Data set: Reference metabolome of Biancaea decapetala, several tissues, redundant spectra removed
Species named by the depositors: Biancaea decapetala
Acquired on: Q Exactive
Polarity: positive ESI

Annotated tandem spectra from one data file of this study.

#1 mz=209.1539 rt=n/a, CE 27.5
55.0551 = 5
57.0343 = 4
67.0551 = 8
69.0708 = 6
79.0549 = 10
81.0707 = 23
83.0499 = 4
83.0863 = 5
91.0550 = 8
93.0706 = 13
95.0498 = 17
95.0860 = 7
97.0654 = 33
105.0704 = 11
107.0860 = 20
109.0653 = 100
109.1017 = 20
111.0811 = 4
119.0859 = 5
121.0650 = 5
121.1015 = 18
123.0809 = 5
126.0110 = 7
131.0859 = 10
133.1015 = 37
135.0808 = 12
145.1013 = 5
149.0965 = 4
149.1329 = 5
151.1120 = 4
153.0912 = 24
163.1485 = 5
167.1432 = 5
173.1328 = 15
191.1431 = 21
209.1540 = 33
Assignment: Composition C13H21O2+; not identified further.
Fragment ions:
55.0551 = C4H7+ (loss of C9H14O2)
67.0551 = C5H7+ (loss of C8H14O2)
69.0708 = C5H9+ (loss of C8H12O2)
79.0549 = C6H7+ (loss of C7H14O2)
81.0707 = C6H9+ (loss of C7H12O2)
83.0499 = C5H7O+ (loss of C8H14O)
83.0863 = C6H11+ (loss of C7H10O2)
91.0550 = C7H7+ (loss of C6H14O2)
93.0706 = C7H9+ (loss of C6H12O2)
95.0498 = C6H7O+ (loss of C7H14O)
95.0860 = C7H11+ (loss of C6H10O2)
97.0654 = C6H9O+ (loss of C7H12O)
105.0704 = C8H9+ (loss of C5H12O2)
107.0860 = C8H11+ (loss of C5H10O2)
109.0653 = C7H9O+ (loss of C6H12O)
109.1017 = C8H13+ (loss of C5H8O2)
111.0811 = C7H11O+ (loss of C6H10O)
119.0859 = C9H11+ (loss of C4H10O2)
121.0650 = C8H9O+ (loss of C5H12O)
121.1015 = C9H13+ (loss of C4H8O2)
123.0809 = C8H11O+ (loss of C5H10O)
131.0859 = C10H11+ (loss of C3H10O2)
133.1015 = C10H13+ (loss of C3H8O2)
135.0808 = C9H11O+ (loss of C4H10O)
145.1013 = C11H13+ (loss of C2H8O2)
149.1329 = C11H17+ (loss of C2H4O2)
151.1120 = C10H15O+ (loss of C3H6O)
153.0912 = C9H13O2+ (loss of C4H8)
163.1485 = C12H19+ (loss of CH2O2)
167.1432 = C11H19O+ (loss of C2H2O)
173.1328 = C13H17+ (loss of 2 H2O)
191.1431 = C13H19O+ (loss of H2O)
209.1540 = C13H21O2+ (precursor)

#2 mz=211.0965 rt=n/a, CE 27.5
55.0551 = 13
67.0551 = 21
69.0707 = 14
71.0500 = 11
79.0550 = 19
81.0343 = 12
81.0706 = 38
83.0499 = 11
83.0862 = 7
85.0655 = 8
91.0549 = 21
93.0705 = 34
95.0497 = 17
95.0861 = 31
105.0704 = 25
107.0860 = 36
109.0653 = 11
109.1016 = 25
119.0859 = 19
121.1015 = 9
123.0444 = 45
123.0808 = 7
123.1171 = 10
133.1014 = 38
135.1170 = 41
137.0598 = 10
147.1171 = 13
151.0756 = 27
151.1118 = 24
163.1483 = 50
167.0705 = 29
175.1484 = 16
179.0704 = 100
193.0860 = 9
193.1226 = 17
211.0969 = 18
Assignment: Composition C11H15O4+; not identified further.
Chance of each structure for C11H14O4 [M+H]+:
Sinapyl alcohol, COc1cc(C=CCO)cc(OC)c1O, p=0.17
4-[(E)-3-hydroxy-3-methoxyprop-1-enyl]-2-methoxyphenol, COc1cc(C=CC(O)OC)ccc1O, p=0.04
other, p=0.79
Fragment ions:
55.0551 = C4H7+ (loss of C7H8O4)
67.0551 = C5H7+ (loss of C6H8O4)
69.0707 = C5H9+ (loss of C6H6O4)
71.0500 = C4H7O+ (loss of C7H8O3)
79.0550 = C6H7+ (loss of C5H8O4)
81.0343 = C5H5O+ (loss of C6H10O3)
81.0706 = C6H9+ (loss of C5H6O4)
83.0499 = C5H7O+ (loss of C6H8O3)
83.0862 = C6H11+ (loss of C5H4O4)
85.0655 = C5H9O+ (loss of C6H6O3)
91.0549 = C7H7+ (loss of C4H8O4)
93.0705 = C7H9+ (loss of C4H6O4)
95.0497 = C6H7O+ (loss of C5H8O3)
95.0861 = C7H11+ (loss of C4H4O4)
105.0704 = C8H9+ (loss of C3H6O4)
107.0860 = C8H11+ (loss of C3H4O4)
109.0653 = C7H9O+ (loss of C4H6O3)
109.1016 = C8H13+ (loss of C3H2O4)
119.0859 = C9H11+ (loss of C2H4O4)
121.1015 = C9H13+ (loss of C2H2O4)
123.0444 = C7H7O2+ (loss of C4H8O2)
123.0808 = C8H11O+ (loss of C3H4O3)
123.1171 = C9H15+ (loss of C2O4)
133.1014 = C10H13+ (loss of CH2O4)
137.0598 = C8H9O2+ (loss of C3H6O2)
151.0756 = C9H11O2+ (loss of C2H4O2)
167.0705 = C9H11O3+ (loss of C2H4O)
179.0704 = C10H11O3+ (loss of CH4O)
193.0860 = C11H13O3+ (loss of H2O)
211.0969 = C11H15O4+ (precursor)

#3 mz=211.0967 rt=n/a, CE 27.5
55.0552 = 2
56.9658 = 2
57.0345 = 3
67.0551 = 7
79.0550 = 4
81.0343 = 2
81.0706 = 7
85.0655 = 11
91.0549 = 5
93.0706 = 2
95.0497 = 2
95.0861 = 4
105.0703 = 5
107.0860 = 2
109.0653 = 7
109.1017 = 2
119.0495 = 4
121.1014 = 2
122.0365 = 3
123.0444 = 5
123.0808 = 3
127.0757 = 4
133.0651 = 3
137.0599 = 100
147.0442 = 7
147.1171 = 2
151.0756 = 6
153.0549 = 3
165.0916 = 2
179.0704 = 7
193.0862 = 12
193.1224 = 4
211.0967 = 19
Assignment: Composition C11H15O4+; not identified further.
Fragment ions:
67.0551 = C5H7+ (loss of C6H8O4)
81.0706 = C6H9+ (loss of C5H6O4)
85.0655 = C5H9O+ (loss of C6H6O3)
91.0549 = C7H7+ (loss of C4H8O4)
105.0703 = C8H9+ (loss of C3H6O4)
109.0653 = C7H9O+ (loss of C4H6O3)
119.0495 = C8H7O+ (loss of C3H8O3)
123.0444 = C7H7O2+ (loss of C4H8O2)
127.0757 = C7H11O2+ (loss of C4H4O2)
137.0599 = C8H9O2+ (loss of C3H6O2)
147.0442 = C9H7O2+ (loss of C2H8O2)
151.0756 = C9H11O2+ (loss of C2H4O2)
179.0704 = C10H11O3+ (loss of CH4O)
193.0862 = C11H13O3+ (loss of H2O)
211.0967 = C11H15O4+ (precursor)

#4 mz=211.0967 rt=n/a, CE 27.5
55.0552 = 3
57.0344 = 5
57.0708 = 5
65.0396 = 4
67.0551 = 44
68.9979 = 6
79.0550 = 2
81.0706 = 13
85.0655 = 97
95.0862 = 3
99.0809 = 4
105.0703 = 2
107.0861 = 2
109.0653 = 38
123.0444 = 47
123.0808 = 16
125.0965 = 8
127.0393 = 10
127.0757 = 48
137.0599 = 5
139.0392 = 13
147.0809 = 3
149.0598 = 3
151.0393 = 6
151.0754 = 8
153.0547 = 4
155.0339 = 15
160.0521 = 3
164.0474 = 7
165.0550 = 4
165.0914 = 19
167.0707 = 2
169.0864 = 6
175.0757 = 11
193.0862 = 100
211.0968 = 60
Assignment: Ion C11H15O4+, likely [M+H]+ of C11H14O4; structure open.
Chance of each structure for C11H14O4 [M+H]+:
1-(2,4,6-trihydroxyphenyl)pentan-1-one, CCCCC(=O)c1c(O)cc(O)cc1O, p=0.10
2-methylbutanoyl phloroglucinol, CCC(C)C(=O)c1c(O)cc(O)cc1O, p=0.05
other, p=0.85
Fragment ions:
57.0344 = C3H5O+ (loss of C8H10O3)
57.0708 = C4H9+ (loss of C7H6O4)
67.0551 = C5H7+ (loss of C6H8O4)
68.9979 = C3HO2+ (loss of C8H14O2)
81.0706 = C6H9+ (loss of C5H6O4)
85.0655 = C5H9O+ (loss of C6H6O3)
109.0653 = C7H9O+ (loss of C4H6O3)
123.0444 = C7H7O2+ (loss of C4H8O2)
123.0808 = C8H11O+ (loss of C3H4O3)
125.0965 = C8H13O+ (loss of C3H2O3)
127.0393 = C6H7O3+ (loss of C5H8O)
127.0757 = C7H11O2+ (loss of C4H4O2)
137.0599 = C8H9O2+ (loss of C3H6O2)
139.0392 = C7H7O3+ (loss of C4H8O)
151.0393 = C8H7O3+ (loss of C3H8O)
151.0754 = C9H11O2+ (loss of C2H4O2)
153.0547 = C8H9O3+ (loss of C3H6O)
155.0339 = C7H7O4+ (loss of C4H8)
165.0550 = C9H9O3+ (loss of C2H6O)
165.0914 = C10H13O2+ (loss of CH2O2)
169.0864 = C9H13O3+ (loss of C2H2O)
175.0757 = C11H11O2+ (loss of 2 H2O)
193.0862 = C11H13O3+ (loss of H2O)
211.0968 = C11H15O4+ (precursor)

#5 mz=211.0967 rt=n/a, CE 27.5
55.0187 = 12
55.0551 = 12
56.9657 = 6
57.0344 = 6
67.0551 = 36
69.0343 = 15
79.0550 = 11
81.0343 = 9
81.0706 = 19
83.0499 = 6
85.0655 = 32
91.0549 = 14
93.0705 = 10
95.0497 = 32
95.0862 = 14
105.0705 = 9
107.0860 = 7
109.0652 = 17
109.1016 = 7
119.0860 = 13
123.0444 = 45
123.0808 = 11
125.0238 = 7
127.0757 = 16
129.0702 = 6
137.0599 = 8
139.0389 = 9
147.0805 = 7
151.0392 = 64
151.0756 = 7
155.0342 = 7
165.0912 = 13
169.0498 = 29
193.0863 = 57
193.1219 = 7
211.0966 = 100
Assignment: Ion C11H15O4+, likely [M+H]+ of C11H14O4; structure open.
Fragment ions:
55.0187 = C3H3O+ (loss of C8H12O3)
55.0551 = C4H7+ (loss of C7H8O4)
57.0344 = C3H5O+ (loss of C8H10O3)
67.0551 = C5H7+ (loss of C6H8O4)
69.0343 = C4H5O+ (loss of C7H10O3)
79.0550 = C6H7+ (loss of C5H8O4)
81.0343 = C5H5O+ (loss of C6H10O3)
81.0706 = C6H9+ (loss of C5H6O4)
83.0499 = C5H7O+ (loss of C6H8O3)
85.0655 = C5H9O+ (loss of C6H6O3)
91.0549 = C7H7+ (loss of C4H8O4)
93.0705 = C7H9+ (loss of C4H6O4)
95.0497 = C6H7O+ (loss of C5H8O3)
95.0862 = C7H11+ (loss of C4H4O4)
105.0705 = C8H9+ (loss of C3H6O4)
107.0860 = C8H11+ (loss of C3H4O4)
109.0652 = C7H9O+ (loss of C4H6O3)
109.1016 = C8H13+ (loss of C3H2O4)
119.0860 = C9H11+ (loss of C2H4O4)
123.0444 = C7H7O2+ (loss of C4H8O2)
123.0808 = C8H11O+ (loss of C3H4O3)
125.0238 = C6H5O3+ (loss of C5H10O)
127.0757 = C7H11O2+ (loss of C4H4O2)
129.0702 = C10H9+ (loss of CH6O4)
137.0599 = C8H9O2+ (loss of C3H6O2)
139.0389 = C7H7O3+ (loss of C4H8O)
147.0805 = C10H11O+ (loss of CH2O2 + H2O)
151.0392 = C8H7O3+ (loss of C3H8O)
151.0756 = C9H11O2+ (loss of C2H4O2)
155.0342 = C7H7O4+ (loss of C4H8)
165.0912 = C10H13O2+ (loss of CH2O2)
169.0498 = C8H9O4+ (loss of C3H6)
193.0863 = C11H13O3+ (loss of H2O)
211.0966 = C11H15O4+ (precursor)
